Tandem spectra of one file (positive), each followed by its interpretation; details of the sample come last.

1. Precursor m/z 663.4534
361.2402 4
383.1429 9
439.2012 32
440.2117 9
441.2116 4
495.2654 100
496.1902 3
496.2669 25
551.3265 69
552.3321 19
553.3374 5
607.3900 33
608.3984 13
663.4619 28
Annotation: [M+H]+, C42H63O4P, CC(C)(C)c1ccc(OP(=O)(Oc2ccc(C(C)(C)C)cc2C(C)(C)C)Oc2ccc(C(C)(C)C)cc2C(C)(C)C)c(C(C)(C)C)c1, Tris(2,4-di-tert-butylphenyl)phosphate [level 2]. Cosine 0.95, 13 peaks. Retention time: 10.9 min.
Peak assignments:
- 495.2654 C30H40O4P+ loss of C12H24
- 607.3900 C38H56O4P+ loss of C4H8
- 608.3984 C38H57O4P+•
- 663.4619 C42H64O4P+ precursor

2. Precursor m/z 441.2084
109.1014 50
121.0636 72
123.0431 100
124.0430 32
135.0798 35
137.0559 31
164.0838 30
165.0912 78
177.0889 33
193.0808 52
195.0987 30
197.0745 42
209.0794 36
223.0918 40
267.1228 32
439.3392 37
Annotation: C19H30FN6O3S+ fits the precursor and fragments; [M+H]+ of C19H29FN6O3S. Structure not assigned. Retention time: 9.7 min.
Peak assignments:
- 109.1014 C8H13+
- 124.0430 C3H10NO2S+
- 164.0838 C5H11FN3O2+
- 193.0808 C7H14FN2OS+
- 195.0987 C7H11N6O+
- 197.0745 C9H13N2OS+
- 267.1228 C7H19N6O3S+ loss of C12H11F

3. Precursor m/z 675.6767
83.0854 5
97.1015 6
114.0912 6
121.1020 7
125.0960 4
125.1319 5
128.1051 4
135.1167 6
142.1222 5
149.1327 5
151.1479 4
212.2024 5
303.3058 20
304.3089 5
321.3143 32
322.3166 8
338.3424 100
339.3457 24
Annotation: Composition C44H87N2O2+; not identified further. Estimated probability 0.99. Retention time: 9.2 min.
Peak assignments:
- 83.0854 C6H11+
- 97.1015 C7H13+
- 114.0912 C6H12NO+
- 121.1020 C9H13+
- 125.0960 C8H13O+
- 125.1319 C9H17+
- 135.1167 C10H15+
- 142.1222 C8H16NO+
- 149.1327 C11H17+
- 151.1479 C11H19+
- 303.3058 C22H39+
- 338.3424 C22H44NO+

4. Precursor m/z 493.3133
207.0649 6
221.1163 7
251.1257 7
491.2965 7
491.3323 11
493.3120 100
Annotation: Unknown. Retention time: 10.1 min.

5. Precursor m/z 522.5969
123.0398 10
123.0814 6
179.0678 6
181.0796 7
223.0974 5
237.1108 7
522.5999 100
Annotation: Not annotated. Retention time: 9.7 min.

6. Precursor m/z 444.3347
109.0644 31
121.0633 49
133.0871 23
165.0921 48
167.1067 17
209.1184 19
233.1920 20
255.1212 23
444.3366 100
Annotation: Not annotated. Retention time: 10.0 min.

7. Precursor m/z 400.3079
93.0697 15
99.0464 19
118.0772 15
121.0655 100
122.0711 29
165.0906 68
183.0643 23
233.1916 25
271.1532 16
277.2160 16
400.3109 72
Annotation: Likely formula C22H38O5 ([M+NH4]+, ion C22H42NO5+). Estimated probability 0.94. Retention time: 11.0 min.
Peak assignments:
- 93.0697 C7H9+
- 118.0772 C9H10+•
- 121.0655 C8H9O+
- 165.0906 C10H13O2+
Chance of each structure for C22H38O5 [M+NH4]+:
- Triton X-45(n=4), CC(C)(C)CC(C)(C)c1ccc(OCCOCCOCCOCCO)cc1 41%
- not listed 59%

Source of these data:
Organism or sample type: Homo sapiens
Mass spectrometer: maXis
This injection: material: urine; treatment: flash freeze
Study: Urine Storage Study 5.16.22
MassIVE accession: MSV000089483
